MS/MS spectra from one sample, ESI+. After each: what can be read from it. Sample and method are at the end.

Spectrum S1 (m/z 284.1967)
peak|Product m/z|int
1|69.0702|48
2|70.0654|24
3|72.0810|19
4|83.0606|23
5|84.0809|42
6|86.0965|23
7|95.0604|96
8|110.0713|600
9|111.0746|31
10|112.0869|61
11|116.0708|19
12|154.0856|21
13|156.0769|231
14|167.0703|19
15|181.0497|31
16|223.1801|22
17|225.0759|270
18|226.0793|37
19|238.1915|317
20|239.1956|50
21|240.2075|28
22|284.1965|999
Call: C14H26N3O3+; most likely C14H25N3O3 as [M+H]+. No structure assigned. Retention 1.3 min.
Chance of each structure for C14H25N3O3 [M+H]+: CCCCCCCC(O)NC(Cc1cnc[nH]1)C(=O)O (in silico): 13%; not listed: 87%
Peak assignments: 69.0702: C5H9+; 84.0809: C5H10N+; 95.0604: C5H7N2+; 110.0713: C5H8N3+; 112.0869: C5H10N3+; 156.0769: C6H10N3O2+; 238.1915: C13H24N3O+; 240.2075: C13H26N3O+; 284.1965: C14H26N3O3+ precursor

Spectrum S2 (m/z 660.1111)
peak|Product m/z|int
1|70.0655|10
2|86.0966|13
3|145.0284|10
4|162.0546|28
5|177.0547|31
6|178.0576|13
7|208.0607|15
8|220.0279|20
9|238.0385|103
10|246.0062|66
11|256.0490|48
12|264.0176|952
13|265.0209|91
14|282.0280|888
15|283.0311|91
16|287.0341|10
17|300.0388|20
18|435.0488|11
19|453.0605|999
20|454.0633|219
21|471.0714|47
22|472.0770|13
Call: No annotation. Retention 1.6 min.

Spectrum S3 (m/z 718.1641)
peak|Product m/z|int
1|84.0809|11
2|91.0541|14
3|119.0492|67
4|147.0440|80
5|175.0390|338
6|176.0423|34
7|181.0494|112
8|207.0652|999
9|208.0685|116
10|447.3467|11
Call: Unassigned. Retention 1.7 min.

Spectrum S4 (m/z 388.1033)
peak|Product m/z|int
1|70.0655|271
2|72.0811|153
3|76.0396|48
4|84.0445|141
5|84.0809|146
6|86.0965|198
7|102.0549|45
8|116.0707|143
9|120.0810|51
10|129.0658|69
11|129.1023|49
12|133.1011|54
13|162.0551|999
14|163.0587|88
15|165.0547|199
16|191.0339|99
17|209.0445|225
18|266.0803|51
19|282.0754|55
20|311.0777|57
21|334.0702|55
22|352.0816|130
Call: C19H18NO8+; most likely C19H17NO8 as [M+H]+. No structure assigned. Retention 1.9 min.
Peak assignments: 70.0655: C4H8N+; 72.0811: C4H10N+; 76.0396: C2H6NO2+; 84.0445: C4H6NO+; 84.0809: C5H10N+; 102.0549: C4H8NO2+; 116.0707: C5H10NO2+; 120.0810: C8H10N+; 133.1011: C10H13+; 162.0551: C9H8NO2+; 165.0547: C9H9O3+; 191.0339: C10H7O4+; 209.0445: C10H9O5+; 266.0803: C16H12NO3+; 282.0754: C16H12NO4+; 311.0777: C14H15O8+; 334.0702: C19H12NO5+; 352.0816: C19H14NO6+

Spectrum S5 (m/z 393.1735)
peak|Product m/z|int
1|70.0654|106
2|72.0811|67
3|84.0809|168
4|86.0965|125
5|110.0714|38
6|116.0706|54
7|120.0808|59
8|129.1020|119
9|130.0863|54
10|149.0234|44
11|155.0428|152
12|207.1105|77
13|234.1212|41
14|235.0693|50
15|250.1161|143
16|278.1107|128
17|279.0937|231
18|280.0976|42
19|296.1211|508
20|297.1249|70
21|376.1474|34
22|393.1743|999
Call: C16H26N4NaO6+; most likely C16H26N4O6 as [M+Na]+. No structure assigned. Retention 1.6 min.
Peak assignments: 70.0654: C4H8N+; 72.0811: C4H10N+; 84.0809: C5H10N+; 86.0965: C5H12N+; 110.0714: C5H8N3+; 116.0706: C5H10NO2+; 120.0808: C8H10N+; 129.1020: C6H13N2O+; 130.0863: C6H12NO2+; 149.0234: C8H5O3+; 155.0428: C4H8N2NaO3+; 207.1105: C9H16N2NaO2+; 234.1212: C10H17N3NaO2+; 235.0693: C9H12N2NaO4+; 250.1161: C10H17N3NaO3+; 278.1107: C11H17N3NaO4+; 279.0937: C11H16N2NaO5+; 296.1211: C11H19N3NaO5+; 376.1474: C16H23N3NaO6+; 393.1743: C16H26N4NaO6+ precursor

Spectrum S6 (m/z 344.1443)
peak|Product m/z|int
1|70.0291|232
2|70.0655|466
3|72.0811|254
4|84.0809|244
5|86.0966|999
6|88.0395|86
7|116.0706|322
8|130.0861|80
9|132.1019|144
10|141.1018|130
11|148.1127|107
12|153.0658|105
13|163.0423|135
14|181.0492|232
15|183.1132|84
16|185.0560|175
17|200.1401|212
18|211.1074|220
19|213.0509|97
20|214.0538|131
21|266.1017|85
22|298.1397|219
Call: The ion is C14H22N3O7+. This ion alone may not settle the call. Retention 1.3 min.
Peak assignments: 70.0291: C3H4NO+; 70.0655: C4H8N+; 72.0811: C4H10N+; 84.0809: C5H10N+; 86.0966: C5H12N+; 88.0395: C3H6NO2+; 116.0706: C5H10NO2+; 130.0861: C6H12NO2+; 132.1019: C6H14NO2+; 141.1018: C7H13N2O+; 148.1127: C10H14N+; 153.0658: C7H9N2O2+; 181.0492: C9H9O4+; 183.1132: C9H15N2O2+; 185.0560: C7H9N2O4+; 200.1401: C9H18N3O2+; 211.1074: C10H15N2O3+; 213.0509: C8H9N2O5+; 266.1017: C13H16NO5+; 298.1397: C13H20N3O5+

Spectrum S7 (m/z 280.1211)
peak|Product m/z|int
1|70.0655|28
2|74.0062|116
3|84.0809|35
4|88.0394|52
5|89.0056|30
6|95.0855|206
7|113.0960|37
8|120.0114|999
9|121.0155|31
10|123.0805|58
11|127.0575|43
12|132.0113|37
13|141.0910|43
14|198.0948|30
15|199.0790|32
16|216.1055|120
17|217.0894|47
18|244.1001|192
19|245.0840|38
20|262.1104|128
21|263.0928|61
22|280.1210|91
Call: C11H22NO5S+; most likely C11H21NO5S as [M+H]+. No structure assigned. Retention 1.9 min.
Chance of each structure for C11H21NO5S [M+H]+: CCCCCC(O)C(SCC(N)C(=O)O)C(=O)O (in silico): 15%; not listed: 85%
Peak assignments: 74.0062: C2H4NS+; 88.0394: C3H6NO2+; 95.0855: C7H11+; 120.0114: C3H6NO2S+; 123.0805: C8H11O+; 127.0575: C7H11S+; 141.0910: C8H13O2+; 216.1055: C10H18NO2S+; 217.0894: C10H17O3S+; 244.1001: C11H18NO3S+; 262.1104: C11H20NO4S+; 280.1210: C11H22NO5S+ precursor

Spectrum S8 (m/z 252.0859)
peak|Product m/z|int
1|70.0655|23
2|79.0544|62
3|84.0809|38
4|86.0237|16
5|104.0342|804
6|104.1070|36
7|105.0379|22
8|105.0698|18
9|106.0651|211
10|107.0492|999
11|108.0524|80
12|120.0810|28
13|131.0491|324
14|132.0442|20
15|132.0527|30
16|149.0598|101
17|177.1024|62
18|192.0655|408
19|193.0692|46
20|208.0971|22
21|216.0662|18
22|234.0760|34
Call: C12H14NO5+; most likely C12H13NO5 as [M+H]+. No structure assigned. Retention 2.0 min.
Chance of each structure for C12H13NO5 [M+H]+: O=C(O)CC(=O)NC(CC(=O)O)c1ccccc1 (in silico): 21%; not listed: 79%
Peak assignments: 79.0544: C6H7+; 104.0342: C3H6NO3+; 106.0651: C7H8N+; 107.0492: C7H7O+; 131.0491: C9H7O+; 149.0598: C9H9O2+; 192.0655: C10H10NO3+

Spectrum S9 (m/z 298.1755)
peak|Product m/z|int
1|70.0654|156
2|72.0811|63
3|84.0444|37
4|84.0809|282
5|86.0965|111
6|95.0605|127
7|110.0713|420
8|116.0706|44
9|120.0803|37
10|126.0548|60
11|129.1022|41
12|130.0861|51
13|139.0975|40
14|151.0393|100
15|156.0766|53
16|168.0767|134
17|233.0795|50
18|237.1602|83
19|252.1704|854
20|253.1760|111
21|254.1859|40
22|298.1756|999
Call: C14H24N3O4+; most likely C14H23N3O4 as [M+H]+. No structure assigned. Retention 1.5 min.
Chance of each structure for C14H23N3O4 [M+H]+: CCCCCCC(NC(Cc1cnc[nH]1)C(=O)O)C(=O)O: 4%; CCCCCCC(O)C(=O)NC(Cc1cnc[nH]1)C(=O)O (in silico): 3%; CCCCCC(O)CC(=O)NC(Cc1cnc[nH]1)C(=O)O (in silico): 3%; not listed: 90%
Peak assignments: 70.0654: C4H8N+; 72.0811: C4H10N+; 84.0444: C4H6NO+; 84.0809: C5H10N+; 86.0965: C5H12N+; 95.0605: C5H7N2+; 110.0713: C5H8N3+; 116.0706: C5H10NO2+; 120.0803: C8H10N+; 126.0548: C6H8NO2+; 129.1022: C6H13N2O+; 130.0861: C6H12NO2+; 151.0393: C8H7O3+; 156.0766: C6H10N3O2+; 168.0767: C7H10N3O2+; 237.1602: C13H21N2O2+; 252.1704: C13H22N3O2+; 254.1859: C13H24N3O2+; 298.1756: C14H24N3O4+ precursor

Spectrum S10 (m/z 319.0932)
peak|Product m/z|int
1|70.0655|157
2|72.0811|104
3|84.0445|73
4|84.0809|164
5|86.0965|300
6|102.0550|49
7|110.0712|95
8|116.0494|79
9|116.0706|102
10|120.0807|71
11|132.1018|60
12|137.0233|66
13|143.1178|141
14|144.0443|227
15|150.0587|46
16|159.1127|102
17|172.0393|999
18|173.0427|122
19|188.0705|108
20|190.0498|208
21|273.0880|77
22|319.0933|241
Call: C15H15N2O6+; most likely C15H14N2O6 as [M+H]+. No structure assigned. Likely class: Carboxylic acids and derivatives. Retention 1.7 min.
Chance of each structure for C15H14N2O6 [M+H]+: N#CC(=Cc1ccc(O)cc1)C(=O)NC(CCC(=O)O)C(=O)O (in silico): 22%; not listed: 78%
Peak assignments: 70.0655: C4H8N+; 84.0445: C4H6NO+; 84.0809: C5H10N+; 102.0550: C4H8NO2+; 116.0494: C8H6N+; 116.0706: C5H10NO2+; 120.0807: C8H10N+; 137.0233: C7H5O3+; 144.0443: C9H6NO+; 172.0393: C10H6NO2+; 188.0705: C11H10NO2+; 190.0498: C10H8NO3+; 273.0880: C14H13N2O4+; 319.0933: C15H15N2O6+ precursor

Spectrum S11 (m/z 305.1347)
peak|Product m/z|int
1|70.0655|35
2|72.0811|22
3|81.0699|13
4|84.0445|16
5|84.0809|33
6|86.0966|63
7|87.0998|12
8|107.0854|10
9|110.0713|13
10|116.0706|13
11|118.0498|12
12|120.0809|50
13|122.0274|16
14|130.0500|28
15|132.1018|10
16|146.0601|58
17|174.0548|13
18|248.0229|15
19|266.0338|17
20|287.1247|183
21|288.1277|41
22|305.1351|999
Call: The ion is best explained as C12H21N2O7+. Retention 2.0 min.
Peak assignments: 70.0655: C4H8N+; 72.0811: C4H10N+; 81.0699: C6H9+; 84.0445: C4H6NO+; 84.0809: C5H10N+; 86.0966: C5H12N+; 107.0854: C8H11+; 116.0706: C5H10NO2+; 118.0498: C4H8NO3+; 120.0809: C8H10N+; 130.0500: C5H8NO3+; 132.1018: C6H14NO2+; 146.0601: C9H8NO+; 174.0548: C10H8NO2+; 287.1247: C12H19N2O6+; 305.1351: C12H21N2O7+ precursor

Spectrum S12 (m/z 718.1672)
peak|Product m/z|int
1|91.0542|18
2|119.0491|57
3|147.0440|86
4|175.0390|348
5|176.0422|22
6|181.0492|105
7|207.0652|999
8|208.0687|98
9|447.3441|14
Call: Not annotated. Retention 1.5 min.

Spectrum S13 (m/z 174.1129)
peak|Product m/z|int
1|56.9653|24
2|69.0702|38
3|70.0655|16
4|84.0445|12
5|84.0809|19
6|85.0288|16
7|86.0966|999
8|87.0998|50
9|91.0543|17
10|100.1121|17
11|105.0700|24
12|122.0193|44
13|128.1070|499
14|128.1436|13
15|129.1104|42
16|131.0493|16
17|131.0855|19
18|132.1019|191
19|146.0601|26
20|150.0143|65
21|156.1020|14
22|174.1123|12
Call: [M+H]+, C8H15NO3, CC(=O)NC(CC(C)C)C(=O)O, N-acetyl-l-leucine [level 2] The isomer N-Acetyl-D-allo-isoleucine (CCC(C)C(NC(C)=O)C(=O)O) fits about as well. Retention 1.9 min.
Peak assignments: 86.0966: C5H12N+; 128.1070: C7H14NO+; 132.1019: C6H14NO2+; 156.1020: C8H14NO2+; 174.1123: C8H16NO3+ precursor

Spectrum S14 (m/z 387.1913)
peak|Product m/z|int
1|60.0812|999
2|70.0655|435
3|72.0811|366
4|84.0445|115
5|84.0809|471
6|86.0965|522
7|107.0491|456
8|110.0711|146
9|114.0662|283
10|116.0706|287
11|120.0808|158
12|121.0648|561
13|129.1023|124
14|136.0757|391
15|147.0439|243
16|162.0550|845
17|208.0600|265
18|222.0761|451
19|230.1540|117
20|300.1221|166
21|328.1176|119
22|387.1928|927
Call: C21H27N2O5+; most likely C21H27N2O5 as [M]+. No structure assigned. Retention 1.8 min.
Chance of each structure for C21H27N2O5 [M]+: C[N+](C)(C)C(Cc1ccc(O)cc1)C(=O)NC(Cc1ccc(O)cc1)C(=O)O (in silico): 22%; not listed: 78%
Peak assignments: 60.0812: C3H10N+; 70.0655: C4H8N+; 72.0811: C4H10N+; 84.0445: C4H6NO+; 84.0809: C5H10N+; 86.0965: C5H12N+; 107.0491: C7H7O+; 116.0706: C5H10NO2+; 120.0808: C8H10N+; 121.0648: C8H9O+; 129.1023: C6H13N2O+; 136.0757: C8H10NO+; 147.0439: C9H7O2+; 162.0550: C9H8NO2+; 208.0600: C10H10NO4+; 222.0761: C11H12NO4+; 230.1540: C15H20NO+; 300.1221: C17H18NO4+; 328.1176: C18H18NO5+; 387.1928: C21H27N2O5+ precursor

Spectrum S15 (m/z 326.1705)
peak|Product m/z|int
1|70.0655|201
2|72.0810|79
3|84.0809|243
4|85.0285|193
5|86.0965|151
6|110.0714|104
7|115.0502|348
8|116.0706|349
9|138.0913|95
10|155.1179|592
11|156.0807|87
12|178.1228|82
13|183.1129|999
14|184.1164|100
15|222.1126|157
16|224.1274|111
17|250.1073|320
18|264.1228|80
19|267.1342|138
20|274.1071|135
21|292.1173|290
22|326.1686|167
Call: The ion is C15H24N3O5+. Retention 1.9 min.
Peak assignments: 70.0655: C4H8N+; 72.0810: C4H10N+; 84.0809: C5H10N+; 85.0285: C4H5O2+; 86.0965: C5H12N+; 110.0714: C5H8N3+; 115.0502: C4H7N2O2+; 116.0706: C5H10NO2+; 138.0913: C8H12NO+; 155.1179: C8H15N2O+; 156.0807: C11H10N+; 178.1228: C11H16NO+; 183.1129: C9H15N2O2+; 222.1126: C12H16NO3+; 224.1274: C12H18NO3+; 250.1073: C13H16NO4+; 264.1228: C14H18NO4+; 267.1342: C13H19N2O4+; 326.1686: C15H24N3O5+ precursor

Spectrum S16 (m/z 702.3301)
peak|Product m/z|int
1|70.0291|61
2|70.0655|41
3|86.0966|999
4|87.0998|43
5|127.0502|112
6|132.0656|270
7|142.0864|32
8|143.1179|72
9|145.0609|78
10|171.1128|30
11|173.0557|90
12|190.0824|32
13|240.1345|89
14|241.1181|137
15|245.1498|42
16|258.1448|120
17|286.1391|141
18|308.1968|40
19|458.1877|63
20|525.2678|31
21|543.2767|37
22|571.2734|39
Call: C29H48N7O13+; most likely C29H47N7O13 as [M+H]+. No structure assigned. Retention 2.2 min.
Peak assignments: 70.0291: C3H4NO+; 70.0655: C4H8N+; 86.0966: C5H12N+; 127.0502: C5H7N2O2+; 132.0656: C5H10NO3+; 143.1179: C7H15N2O+; 145.0609: C5H9N2O3+; 173.0557: C6H9N2O4+; 240.1345: C11H18N3O3+; 308.1968: C16H26N3O3+

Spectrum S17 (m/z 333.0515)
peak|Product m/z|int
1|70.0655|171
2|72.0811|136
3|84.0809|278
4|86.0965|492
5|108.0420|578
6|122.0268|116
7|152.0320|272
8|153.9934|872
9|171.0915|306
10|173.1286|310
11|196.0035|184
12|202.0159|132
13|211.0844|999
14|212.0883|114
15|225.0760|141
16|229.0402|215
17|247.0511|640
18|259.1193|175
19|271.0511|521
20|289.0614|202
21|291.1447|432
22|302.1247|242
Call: C13H14N2NaO5S+; most likely C13H14N2O5S as [M+Na]+. No structure assigned. Likely class: Carboxylic acids and derivatives. This ion alone may not settle the call. Retention 2.3 min.
Peak assignments: 70.0655: C4H8N+; 72.0811: C4H10N+; 84.0809: C5H10N+; 108.0420: C4H7NNaO+; 122.0268: C3H8NO2S+; 152.0320: C5H7NNaO3+; 153.9934: C4H5NNaO2S+; 171.0915: C11H11N2+; 202.0159: C7H8NO4S+; 211.0844: C11H12N2NaO+; 225.0760: C11H13O5+; 229.0402: C10H10N2NaOS+; 247.0511: C10H12N2NaO2S+; 271.0511: C12H12N2NaO2S+; 289.0614: C12H14N2NaO3S+

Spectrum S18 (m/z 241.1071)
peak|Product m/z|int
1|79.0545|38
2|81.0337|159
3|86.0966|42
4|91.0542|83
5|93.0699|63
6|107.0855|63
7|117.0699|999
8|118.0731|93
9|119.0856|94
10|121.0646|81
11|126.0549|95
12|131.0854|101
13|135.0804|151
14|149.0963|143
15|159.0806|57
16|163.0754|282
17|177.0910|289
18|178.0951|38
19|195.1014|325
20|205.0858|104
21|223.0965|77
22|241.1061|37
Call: C12H17O5+; most likely C12H16O5 as [M+H]+. No structure assigned. Retention 2.1 min.
Peak assignments: 81.0337: C5H5O+; 91.0542: C7H7+; 93.0699: C7H9+; 107.0855: C8H11+; 117.0699: C9H9+; 119.0856: C9H11+; 121.0646: C8H9O+; 131.0854: C10H11+; 135.0804: C9H11O+; 149.0963: C10H13O+; 159.0806: C11H11O+; 163.0754: C10H11O2+; 177.0910: C11H13O2+; 195.1014: C11H15O3+; 205.0858: C12H13O3+; 223.0965: C12H15O4+; 241.1061: C12H17O5+ precursor

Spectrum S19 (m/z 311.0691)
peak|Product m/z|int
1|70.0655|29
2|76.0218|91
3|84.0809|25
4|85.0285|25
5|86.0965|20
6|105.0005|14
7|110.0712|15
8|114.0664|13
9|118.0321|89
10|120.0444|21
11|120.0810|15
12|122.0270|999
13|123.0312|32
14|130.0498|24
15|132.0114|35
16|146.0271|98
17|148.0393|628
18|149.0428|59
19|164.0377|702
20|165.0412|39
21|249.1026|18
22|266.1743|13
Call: C13H15N2O5S+; most likely C13H14N2O5S as [M+H]+. No structure assigned. Retention 2.3 min.
Peak assignments: 76.0218: C2H6NS+; 118.0321: C4H8NOS+; 122.0270: C3H8NO2S+; 146.0271: C5H8NO2S+; 148.0393: C8H6NO2+; 164.0377: C5H10NO3S+

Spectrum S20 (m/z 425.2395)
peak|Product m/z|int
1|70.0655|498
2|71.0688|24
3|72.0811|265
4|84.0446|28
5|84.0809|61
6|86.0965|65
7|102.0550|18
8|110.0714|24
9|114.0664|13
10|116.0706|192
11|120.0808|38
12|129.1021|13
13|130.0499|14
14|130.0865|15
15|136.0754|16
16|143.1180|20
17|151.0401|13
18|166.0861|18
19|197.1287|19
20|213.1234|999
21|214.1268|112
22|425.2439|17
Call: The ion is C20H33N4O6+. Likely class: Polypeptides. Retention 1.8 min.
Peak assignments: 70.0655: C4H8N+; 72.0811: C4H10N+; 84.0809: C5H10N+; 86.0965: C5H12N+; 116.0706: C5H10NO2+; 213.1234: C10H17N2O3+; 425.2439: C20H33N4O6+ precursor

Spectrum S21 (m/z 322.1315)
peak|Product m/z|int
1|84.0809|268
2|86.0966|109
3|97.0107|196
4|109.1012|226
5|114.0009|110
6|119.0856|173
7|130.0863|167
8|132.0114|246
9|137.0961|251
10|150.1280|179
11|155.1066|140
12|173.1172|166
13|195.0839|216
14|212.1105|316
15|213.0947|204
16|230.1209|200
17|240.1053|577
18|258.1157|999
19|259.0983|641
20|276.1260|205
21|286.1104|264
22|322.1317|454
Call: C13H24NO6S+; most likely C13H23NO6S as [M+H]+. No structure assigned. Retention 2.2 min.
Peak assignments: 84.0809: C5H10N+; 86.0966: C5H12N+; 97.0107: C5H5S+; 109.1012: C8H13+; 114.0009: C4H4NOS+; 119.0856: C9H11+; 130.0863: C6H12NO2+; 132.0114: C4H6NO2S+; 137.0961: C9H13O+; 150.1280: C10H16N+; 155.1066: C9H15O2+; 173.1172: C9H17O3+; 195.0839: C11H15OS+; 212.1105: C11H18NOS+; 213.0947: C11H17O2S+; 230.1209: C11H20NO2S+; 240.1053: C12H18NO2S+; 258.1157: C12H20NO3S+; 259.0983: C12H19O4S+; 276.1260: C12H22NO4S+; 286.1104: C13H20NO4S+; 322.1317: C13H24NO6S+ precursor

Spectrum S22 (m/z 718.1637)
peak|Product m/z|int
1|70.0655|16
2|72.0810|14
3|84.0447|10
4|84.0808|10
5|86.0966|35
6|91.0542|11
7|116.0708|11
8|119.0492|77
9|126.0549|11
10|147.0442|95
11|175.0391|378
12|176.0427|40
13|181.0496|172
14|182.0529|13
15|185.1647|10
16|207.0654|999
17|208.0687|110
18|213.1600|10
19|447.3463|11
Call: Unknown. Retention 1.9 min.

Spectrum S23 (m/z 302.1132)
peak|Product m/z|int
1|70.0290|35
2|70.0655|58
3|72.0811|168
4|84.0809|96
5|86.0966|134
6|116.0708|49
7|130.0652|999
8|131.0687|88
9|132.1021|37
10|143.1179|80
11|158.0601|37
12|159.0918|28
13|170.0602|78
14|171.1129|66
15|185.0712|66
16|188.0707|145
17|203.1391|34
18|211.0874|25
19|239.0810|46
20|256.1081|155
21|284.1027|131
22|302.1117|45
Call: Best formula C15H15N3O4 as [M+H]+; not identified further. Retention 1.9 min.
Peak assignments: 70.0655: C4H8N+; 72.0811: C4H10N+; 84.0809: C5H10N+; 116.0708: C5H10NO2+; 130.0652: C9H8N+; 170.0602: C11H8NO+; 185.0712: C11H9N2O+; 188.0707: C11H10NO2+; 239.0810: C14H11N2O2+; 256.1081: C14H14N3O2+; 284.1027: C15H14N3O3+; 302.1117: C15H16N3O4+ precursor

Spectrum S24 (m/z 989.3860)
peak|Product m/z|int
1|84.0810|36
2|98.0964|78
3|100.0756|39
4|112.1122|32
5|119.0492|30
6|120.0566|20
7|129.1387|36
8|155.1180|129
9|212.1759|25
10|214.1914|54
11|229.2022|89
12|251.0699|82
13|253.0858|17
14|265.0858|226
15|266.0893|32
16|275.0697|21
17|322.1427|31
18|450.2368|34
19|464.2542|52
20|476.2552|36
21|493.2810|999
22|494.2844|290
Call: Unknown. Retention 2.2 min.

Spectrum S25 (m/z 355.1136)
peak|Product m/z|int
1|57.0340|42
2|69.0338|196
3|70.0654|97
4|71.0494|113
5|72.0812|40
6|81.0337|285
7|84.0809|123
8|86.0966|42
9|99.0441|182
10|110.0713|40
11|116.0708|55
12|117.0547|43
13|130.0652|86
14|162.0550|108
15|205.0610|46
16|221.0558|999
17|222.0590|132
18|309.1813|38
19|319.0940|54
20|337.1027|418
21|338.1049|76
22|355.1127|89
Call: C15H19N2O8+; most likely C15H18N2O8 as [M+H]+. No structure assigned. Retention 1.2 min.
Peak assignments: 57.0340: C3H5O+; 69.0338: C4H5O+; 70.0654: C4H8N+; 71.0494: C4H7O+; 81.0337: C5H5O+; 84.0809: C5H10N+; 86.0966: C5H12N+; 99.0441: C5H7O2+; 116.0708: C5H10NO2+; 117.0547: C5H9O3+; 130.0652: C9H8N+; 162.0550: C9H8NO2+; 205.0610: C10H9N2O3+; 221.0558: C10H9N2O4+; 319.0940: C15H15N2O6+; 337.1027: C15H17N2O7+; 355.1127: C15H19N2O8+ precursor

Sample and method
Species: Mus musculus
Acquired on: Q Exactive
Preparation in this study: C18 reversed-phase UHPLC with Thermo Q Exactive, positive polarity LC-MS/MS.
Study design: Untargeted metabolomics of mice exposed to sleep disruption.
Sample metadata: treatment: sleep disruption (group not specified); method: C18 reversed-phase UHPLC, positive mode, Q Exactive; strain: C57BL/6N
Title: ONR MouseStudy
Keywords: Sleep disruption
Accession: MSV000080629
